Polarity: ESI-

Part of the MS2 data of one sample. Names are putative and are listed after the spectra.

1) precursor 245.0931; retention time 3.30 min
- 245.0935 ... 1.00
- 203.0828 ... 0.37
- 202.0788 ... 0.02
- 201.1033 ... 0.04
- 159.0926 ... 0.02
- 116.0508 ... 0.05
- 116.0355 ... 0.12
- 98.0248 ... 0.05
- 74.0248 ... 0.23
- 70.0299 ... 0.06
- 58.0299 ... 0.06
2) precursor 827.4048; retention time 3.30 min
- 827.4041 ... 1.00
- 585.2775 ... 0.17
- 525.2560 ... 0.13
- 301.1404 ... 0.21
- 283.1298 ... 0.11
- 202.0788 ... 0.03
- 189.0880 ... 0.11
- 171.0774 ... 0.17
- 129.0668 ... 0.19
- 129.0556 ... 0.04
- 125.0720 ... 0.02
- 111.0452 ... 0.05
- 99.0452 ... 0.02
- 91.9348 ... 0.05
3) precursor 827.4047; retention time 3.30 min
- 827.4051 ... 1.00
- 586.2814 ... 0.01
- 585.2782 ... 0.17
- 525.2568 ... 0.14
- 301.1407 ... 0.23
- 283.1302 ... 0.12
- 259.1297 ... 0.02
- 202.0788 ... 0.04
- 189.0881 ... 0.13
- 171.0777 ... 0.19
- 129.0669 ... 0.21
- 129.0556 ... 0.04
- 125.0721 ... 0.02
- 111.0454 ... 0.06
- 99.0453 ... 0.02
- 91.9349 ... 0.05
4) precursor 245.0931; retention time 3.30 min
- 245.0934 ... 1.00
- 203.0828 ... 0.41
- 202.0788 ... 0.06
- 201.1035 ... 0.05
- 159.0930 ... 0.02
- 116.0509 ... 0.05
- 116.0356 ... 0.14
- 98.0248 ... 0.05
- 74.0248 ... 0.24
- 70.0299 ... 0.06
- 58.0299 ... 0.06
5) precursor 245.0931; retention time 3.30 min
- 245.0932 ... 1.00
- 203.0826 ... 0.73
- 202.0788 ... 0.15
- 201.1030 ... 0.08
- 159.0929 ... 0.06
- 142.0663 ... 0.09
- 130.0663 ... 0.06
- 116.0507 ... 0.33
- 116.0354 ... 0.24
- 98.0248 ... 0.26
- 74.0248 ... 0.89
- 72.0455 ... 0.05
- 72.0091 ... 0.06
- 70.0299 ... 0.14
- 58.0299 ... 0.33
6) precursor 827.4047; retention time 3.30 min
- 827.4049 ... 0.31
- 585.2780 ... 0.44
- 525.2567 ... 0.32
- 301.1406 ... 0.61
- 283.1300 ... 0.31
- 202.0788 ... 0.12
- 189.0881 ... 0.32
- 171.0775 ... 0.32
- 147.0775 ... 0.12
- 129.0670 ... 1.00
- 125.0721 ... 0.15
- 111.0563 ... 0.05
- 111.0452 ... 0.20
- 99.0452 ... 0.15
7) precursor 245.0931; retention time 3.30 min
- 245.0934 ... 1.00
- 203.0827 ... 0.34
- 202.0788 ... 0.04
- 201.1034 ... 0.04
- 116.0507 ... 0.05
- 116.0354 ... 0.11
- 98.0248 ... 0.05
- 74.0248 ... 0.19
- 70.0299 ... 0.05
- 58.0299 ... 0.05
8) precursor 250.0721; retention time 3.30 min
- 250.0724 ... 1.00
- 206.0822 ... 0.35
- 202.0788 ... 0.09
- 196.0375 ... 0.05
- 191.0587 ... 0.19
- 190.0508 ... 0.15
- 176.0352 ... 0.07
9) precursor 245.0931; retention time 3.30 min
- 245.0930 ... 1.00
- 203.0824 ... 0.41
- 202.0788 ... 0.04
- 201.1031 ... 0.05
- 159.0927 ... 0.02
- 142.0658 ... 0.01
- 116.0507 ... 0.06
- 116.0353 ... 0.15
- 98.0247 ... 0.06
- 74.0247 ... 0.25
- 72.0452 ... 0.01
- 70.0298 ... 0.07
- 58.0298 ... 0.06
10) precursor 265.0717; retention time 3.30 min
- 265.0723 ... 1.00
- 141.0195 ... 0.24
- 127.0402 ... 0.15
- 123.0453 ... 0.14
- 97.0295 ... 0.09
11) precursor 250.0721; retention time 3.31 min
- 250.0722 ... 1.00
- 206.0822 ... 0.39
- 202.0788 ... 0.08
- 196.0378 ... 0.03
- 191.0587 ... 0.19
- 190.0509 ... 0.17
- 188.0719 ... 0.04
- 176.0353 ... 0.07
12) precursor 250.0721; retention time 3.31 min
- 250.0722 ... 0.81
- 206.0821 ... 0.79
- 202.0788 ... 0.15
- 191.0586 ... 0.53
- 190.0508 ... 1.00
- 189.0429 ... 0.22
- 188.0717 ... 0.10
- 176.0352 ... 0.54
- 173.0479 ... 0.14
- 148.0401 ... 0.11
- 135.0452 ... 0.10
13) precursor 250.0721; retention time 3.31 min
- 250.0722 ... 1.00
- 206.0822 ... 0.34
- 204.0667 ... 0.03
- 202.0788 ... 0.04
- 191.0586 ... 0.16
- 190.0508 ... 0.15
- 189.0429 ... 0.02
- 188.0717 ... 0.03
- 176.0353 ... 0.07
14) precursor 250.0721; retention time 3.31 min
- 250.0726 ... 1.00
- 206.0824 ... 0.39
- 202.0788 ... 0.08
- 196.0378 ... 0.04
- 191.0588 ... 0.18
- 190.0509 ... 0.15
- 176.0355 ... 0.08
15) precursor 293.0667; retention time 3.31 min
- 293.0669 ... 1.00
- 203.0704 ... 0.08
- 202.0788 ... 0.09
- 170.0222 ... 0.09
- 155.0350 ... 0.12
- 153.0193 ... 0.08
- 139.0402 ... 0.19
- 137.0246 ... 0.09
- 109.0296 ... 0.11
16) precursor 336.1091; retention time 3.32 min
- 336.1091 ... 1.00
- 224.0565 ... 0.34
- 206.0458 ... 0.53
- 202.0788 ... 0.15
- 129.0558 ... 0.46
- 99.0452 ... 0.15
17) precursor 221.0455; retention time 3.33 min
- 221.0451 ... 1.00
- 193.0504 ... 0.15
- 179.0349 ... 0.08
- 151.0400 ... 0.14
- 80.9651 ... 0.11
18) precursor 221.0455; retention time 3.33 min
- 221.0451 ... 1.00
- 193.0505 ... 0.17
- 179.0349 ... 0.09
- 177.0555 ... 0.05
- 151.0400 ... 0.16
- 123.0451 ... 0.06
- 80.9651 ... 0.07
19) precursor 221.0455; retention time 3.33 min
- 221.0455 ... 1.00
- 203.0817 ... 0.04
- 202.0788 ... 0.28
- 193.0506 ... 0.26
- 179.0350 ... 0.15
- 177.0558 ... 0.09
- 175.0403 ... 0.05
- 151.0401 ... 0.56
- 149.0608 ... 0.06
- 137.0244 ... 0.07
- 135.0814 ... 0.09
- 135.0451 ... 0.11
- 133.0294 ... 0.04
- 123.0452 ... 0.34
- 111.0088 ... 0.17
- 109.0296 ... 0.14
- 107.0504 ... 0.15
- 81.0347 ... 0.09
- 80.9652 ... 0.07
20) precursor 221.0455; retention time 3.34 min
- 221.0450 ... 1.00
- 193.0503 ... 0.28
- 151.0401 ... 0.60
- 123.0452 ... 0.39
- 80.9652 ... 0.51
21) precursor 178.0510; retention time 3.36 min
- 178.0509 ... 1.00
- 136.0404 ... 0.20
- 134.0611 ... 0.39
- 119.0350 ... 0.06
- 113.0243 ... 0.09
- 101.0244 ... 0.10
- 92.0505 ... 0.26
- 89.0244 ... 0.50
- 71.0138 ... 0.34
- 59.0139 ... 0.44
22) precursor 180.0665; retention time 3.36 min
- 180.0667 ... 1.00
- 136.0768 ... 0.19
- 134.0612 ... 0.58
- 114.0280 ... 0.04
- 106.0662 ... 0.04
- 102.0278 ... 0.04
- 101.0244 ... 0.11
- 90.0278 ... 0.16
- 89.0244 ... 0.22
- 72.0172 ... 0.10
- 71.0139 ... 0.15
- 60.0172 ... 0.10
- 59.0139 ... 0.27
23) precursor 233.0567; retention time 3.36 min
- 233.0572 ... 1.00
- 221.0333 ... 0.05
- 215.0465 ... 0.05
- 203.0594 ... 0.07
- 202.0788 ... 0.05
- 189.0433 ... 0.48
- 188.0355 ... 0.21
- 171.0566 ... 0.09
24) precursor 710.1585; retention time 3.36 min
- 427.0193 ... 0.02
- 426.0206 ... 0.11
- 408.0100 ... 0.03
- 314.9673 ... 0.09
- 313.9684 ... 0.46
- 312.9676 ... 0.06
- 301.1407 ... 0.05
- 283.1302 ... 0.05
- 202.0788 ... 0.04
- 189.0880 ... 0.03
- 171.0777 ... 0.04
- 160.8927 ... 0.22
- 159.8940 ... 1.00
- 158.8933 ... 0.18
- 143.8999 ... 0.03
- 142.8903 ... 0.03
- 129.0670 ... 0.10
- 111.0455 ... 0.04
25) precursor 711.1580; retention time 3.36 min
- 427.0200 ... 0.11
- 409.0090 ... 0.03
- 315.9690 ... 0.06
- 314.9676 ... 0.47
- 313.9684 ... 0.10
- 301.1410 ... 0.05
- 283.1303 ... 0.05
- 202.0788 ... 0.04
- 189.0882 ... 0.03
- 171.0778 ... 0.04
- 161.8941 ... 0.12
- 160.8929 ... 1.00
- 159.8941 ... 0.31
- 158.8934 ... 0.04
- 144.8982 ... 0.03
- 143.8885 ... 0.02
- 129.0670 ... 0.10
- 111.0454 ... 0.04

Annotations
1 (245.0931): Neutral formula C13H14N2O3 ([M-H]-); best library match N-Acetyltryptophan, SMILES CC(O)=NC(Cc1c[nH]c2ccccc12)C(=O)O. Belongs to Organic acids and derivatives / Carboxylic acids and derivatives.
Fragment ions: m/z 245.0935 C13H13N2O3- precursor; m/z 203.0828 C11H11N2O2- (loss of C2H2O); m/z 201.1033 C12H13N2O- (loss of CO2); m/z 159.0926 C10H11N2- (loss of C3H2O3); m/z 116.0508 C8H6N-; m/z 116.0355 C4H6NO3-; m/z 98.0248 C4H4NO2-; m/z 74.0248 C2H4NO2- glycinate; m/z 70.0299 C3H4NO-; m/z 58.0299 C2H4NO-
2 (827.4048): Composition C37H59N6O15-; not identified further. Class: Carboxylic acids and derivatives.
Fragment ions: m/z 827.4041 C37H59N6O15- precursor; m/z 301.1404 C13H21N2O6-; m/z 283.1298 C13H19N2O5-; m/z 189.0880 C7H13N2O4-; m/z 171.0774 C7H11N2O3-; m/z 129.0668 C5H9N2O2-; m/z 129.0556 C6H9O3-; m/z 125.0720 C6H9N2O-; m/z 111.0452 C6H7O2-; m/z 99.0452 C5H7O2-
3 (827.4047): Composition C37H59N6O15-; not identified further. Class: Carboxylic acids and derivatives.
Fragment ions: m/z 827.4051 C37H59N6O15- precursor; m/z 301.1407 C13H21N2O6-; m/z 283.1302 C13H19N2O5-; m/z 259.1297 C11H19N2O5-; m/z 189.0881 C7H13N2O4-; m/z 171.0777 C7H11N2O3-; m/z 129.0669 C5H9N2O2-; m/z 129.0556 C6H9O3-; m/z 125.0721 C6H9N2O-; m/z 111.0454 C6H7O2-; m/z 99.0453 C5H7O2-
4 (245.0931): C13H14N2O3, seen as [M-H]-. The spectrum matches N-Acetyltryptophan, CC(O)=NC(Cc1c[nH]c2ccccc12)C(=O)O (MSI level 2). Compound class: Carboxylic acids and derivatives.
Fragment ions: m/z 245.0934 C13H13N2O3- precursor; m/z 203.0828 C11H11N2O2- (loss of C2H2O); m/z 201.1035 C12H13N2O- (loss of CO2); m/z 159.0930 C10H11N2- (loss of C3H2O3); m/z 116.0509 C8H6N-; m/z 116.0356 C4H6NO3-; m/z 98.0248 C4H4NO2-; m/z 74.0248 C2H4NO2- glycinate; m/z 70.0299 C3H4NO-; m/z 58.0299 C2H4NO-
5 (245.0931): Level 2: N-Acetyltryptophan | C13H14N2O3 | [M-H]- | c1ccc2c(CC(N=C(C)O)C(=O)O)c[nH]c2c1. Compound class: Organic acids and derivatives > Carboxylic acids and derivatives.
Fragment ions: m/z 245.0932 C13H13N2O3- precursor; m/z 203.0826 C11H11N2O2- (loss of C2H2O); m/z 201.1030 C12H13N2O- (loss of CO2); m/z 159.0929 C10H11N2- (loss of C3H2O3); m/z 142.0663 C10H8N-; m/z 130.0663 C9H8N-; m/z 116.0507 C8H6N-; m/z 116.0354 C4H6NO3-; m/z 98.0248 C4H4NO2-; m/z 74.0248 C2H4NO2- glycinate; m/z 72.0455 C3H6NO-; m/z 72.0091 C2H2NO2-; m/z 70.0299 C3H4NO-; m/z 58.0299 C2H4NO-
6 (827.4047): Composition C37H59N6O15-; not identified further. Class: Carboxylic acids and derivatives.
Fragment ions: m/z 827.4049 C37H59N6O15- precursor; m/z 301.1406 C13H21N2O6-; m/z 283.1300 C13H19N2O5-; m/z 189.0881 C7H13N2O4-; m/z 171.0775 C7H11N2O3-; m/z 147.0775 C5H11N2O3-; m/z 129.0670 C5H9N2O2-; m/z 125.0721 C6H9N2O-; m/z 111.0563 C5H7N2O-; m/z 111.0452 C6H7O2-; m/z 99.0452 C5H7O2-
7 (245.0931): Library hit: N-Acetyltryptophan; C13H14N2O3; [M-H]-; CC(O)=NC(Cc1c[nH]c2ccccc12)C(=O)O. Belongs to Organic acids and derivatives / Carboxylic acids and derivatives.
Fragment ions: m/z 245.0934 C13H13N2O3- precursor; m/z 203.0827 C11H11N2O2- (loss of C2H2O); m/z 201.1034 C12H13N2O- (loss of CO2); m/z 116.0507 C8H6N-; m/z 116.0354 C4H6NO3-; m/z 98.0248 C4H4NO2-; m/z 74.0248 C2H4NO2- glycinate; m/z 70.0299 C3H4NO-; m/z 58.0299 C2H4NO-
8 (250.0721): Composition C12H12NO5-; not identified further.
Fragment ions: m/z 250.0724 C12H12NO5- precursor; m/z 206.0822 C11H12NO3- (loss of CO2); m/z 196.0375 C9H8O5-•; m/z 191.0587 C10H9NO3-•; m/z 190.0508 C10H8NO3- (loss of C2H4O2); m/z 176.0352 C9H6NO3- (loss of C3H6O2)
9 (245.0931): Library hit: N-Acetyltryptophan; C13H14N2O3; [M-H]-; CC(O)=NC(Cc1c[nH]c2ccccc12)C(=O)O. A positional isomer or stereoisomer could give the same spectrum. Compound class: Carboxylic acids and derivatives.
Fragment ions: m/z 245.0930 C13H13N2O3- precursor; m/z 203.0824 C11H11N2O2- (loss of C2H2O); m/z 201.1031 C12H13N2O- (loss of CO2); m/z 159.0927 C10H11N2- (loss of C3H2O3); m/z 142.0658 C10H8N-; m/z 116.0507 C8H6N-; m/z 116.0353 C4H6NO3-; m/z 98.0247 C4H4NO2-; m/z 74.0247 C2H4NO2- glycinate; m/z 72.0452 C3H6NO-; m/z 70.0298 C3H4NO-; m/z 58.0298 C2H4NO-
10 (265.0717): Composition C13H13O6-; not identified further.
Fragment ions: m/z 265.0723 C13H13O6- precursor; m/z 141.0195 C6H5O4-; m/z 127.0402 C6H7O3-; m/z 123.0453 C7H7O2-; m/z 97.0295 C5H5O2-
11 (250.0721): Composition C12H12NO5-; not identified further.
Fragment ions: m/z 250.0722 C12H12NO5- precursor; m/z 206.0822 C11H12NO3- (loss of CO2); m/z 191.0587 C10H9NO3-•; m/z 190.0509 C10H8NO3- (loss of C2H4O2); m/z 188.0719 C11H10NO2- (loss of CH2O3); m/z 176.0353 C9H6NO3- (loss of C3H6O2)
12 (250.0721): Composition C12H12NO5-; not identified further.
Fragment ions: m/z 250.0722 C12H12NO5- precursor; m/z 206.0821 C11H12NO3- (loss of CO2); m/z 191.0586 C10H9NO3-•; m/z 190.0508 C10H8NO3- (loss of C2H4O2); m/z 189.0429 C10H7NO3-•; m/z 188.0717 C11H10NO2- (loss of CH2O3); m/z 176.0352 C9H6NO3- (loss of C3H6O2); m/z 173.0479 C10H7NO2-•; m/z 148.0401 C8H6NO2-; m/z 135.0452 C8H7O2-
13 (250.0721): Composition C12H12NO5-; not identified further.
Fragment ions: m/z 250.0722 C12H12NO5- precursor; m/z 206.0822 C11H12NO3- (loss of CO2); m/z 204.0667 C11H10NO3- (loss of CH2O2); m/z 191.0586 C10H9NO3-•; m/z 190.0508 C10H8NO3- (loss of C2H4O2); m/z 188.0717 C11H10NO2- (loss of CH2O3); m/z 176.0353 C9H6NO3- (loss of C3H6O2)
14 (250.0721): Composition C12H12NO5-; not identified further.
Fragment ions: m/z 250.0726 C12H12NO5- precursor; m/z 206.0824 C11H12NO3- (loss of CO2); m/z 196.0378 C9H8O5-•; m/z 191.0588 C10H9NO3-•; m/z 190.0509 C10H8NO3- (loss of C2H4O2); m/z 176.0355 C9H6NO3- (loss of C3H6O2)
15 (293.0667): Likely formula C14H14O7 ([M-H]-, ion C14H13O7-). Class: Benzene and substituted derivatives.
Fragment ions: m/z 293.0669 C14H13O7- precursor; m/z 203.0704 C12H11O3- (loss of C2H2O4); m/z 170.0222 C7H6O5-•; m/z 155.0350 C7H7O4-; m/z 153.0193 C7H5O4-; m/z 139.0402 C7H7O3-; m/z 137.0246 C7H5O3-; m/z 109.0296 C6H5O2-
16 (336.1091): Composition C16H18NO7-; not identified further.
Fragment ions: m/z 336.1091 C16H18NO7- precursor; m/z 224.0565 C10H10NO5-; m/z 206.0458 C10H8NO4-; m/z 129.0558 C6H9O3-; m/z 99.0452 C5H7O2-
17 (221.0455): Composition C11H9O5-; not identified further.
Fragment ions: m/z 221.0451 C11H9O5- precursor; m/z 193.0504 C10H9O4- (loss of CO); m/z 179.0349 C9H7O4- (loss of C2H2O); m/z 151.0400 C8H7O3- (loss of C3H2O2)
18 (221.0455): Composition C11H9O5-; not identified further.
Fragment ions: m/z 221.0451 C11H9O5- precursor; m/z 193.0505 C10H9O4- (loss of CO); m/z 179.0349 C9H7O4- (loss of C2H2O); m/z 177.0555 C10H9O3- (loss of CO2); m/z 151.0400 C8H7O3- (loss of C3H2O2); m/z 123.0451 C7H7O2- (loss of C4H2O3)
19 (221.0455): Composition C11H9O5-; not identified further.
Fragment ions: m/z 221.0455 C11H9O5- precursor; m/z 193.0506 C10H9O4- (loss of CO); m/z 179.0350 C9H7O4- (loss of C2H2O); m/z 177.0558 C10H9O3- (loss of CO2); m/z 175.0403 C10H7O3- (loss of CH2O2); m/z 151.0401 C8H7O3- (loss of C3H2O2); m/z 149.0608 C9H9O2- (loss of C2O3); m/z 137.0244 C7H5O3- (loss of C4H4O2); m/z 135.0451 C8H7O2- (loss of C3H2O3); m/z 133.0294 C8H5O2- (loss of C3H4O3); m/z 123.0452 C7H7O2- (loss of C4H2O3); m/z 111.0088 C5H3O3-; m/z 109.0296 C6H5O2-; m/z 107.0504 C7H7O-; m/z 81.0347 C5H5O-
20 (221.0455): Composition C11H9O5-; not identified further.
Fragment ions: m/z 221.0450 C11H9O5- precursor; m/z 193.0503 C10H9O4- (loss of CO); m/z 151.0401 C8H7O3- (loss of C3H2O2); m/z 123.0452 C7H7O2- (loss of C4H2O3)
21 (178.0510): Composition C9H8NO3-; not identified further.
Fragment ions: m/z 178.0509 C9H8NO3- precursor; m/z 136.0404 C7H6NO2- (loss of C2H2O); m/z 134.0611 C8H8NO- (loss of CO2); m/z 113.0243 C5H5O3- (loss of C4H3N); m/z 101.0244 C4H5O3- (loss of C5H3N); m/z 92.0505 C6H6N- (loss of C3H2O3); m/z 89.0244 C3H5O3- (loss of C6H3N); m/z 71.0138 C3H3O2-; m/z 59.0139 C2H3O2-
22 (180.0665): Composition C9H10NO3-; not identified further.
Fragment ions: m/z 180.0667 C9H10NO3- precursor; m/z 136.0768 C8H10NO- (loss of CO2); m/z 134.0612 C8H8NO- (loss of CH2O2); m/z 106.0662 C7H8N- (loss of C2H2O3); m/z 101.0244 C4H5O3- (loss of C5H5N); m/z 89.0244 C3H5O3- (loss of C6H5N); m/z 71.0139 C3H3O2-; m/z 59.0139 C2H3O2-
23 (233.0567): Likely formula C11H10N2O4 ([M-H]-, ion C11H9N2O4-).
Fragment ions: m/z 233.0572 C11H9N2O4- precursor; m/z 215.0465 C11H7N2O3- (loss of H2O); m/z 189.0433 C10H7NO3-•; m/z 188.0355 C10H6NO3- (loss of CH3NO); m/z 171.0566 C10H7N2O- (loss of CH2O3)
24 (710.1585): No confident match or formula.
25 (711.1580): Unknown.
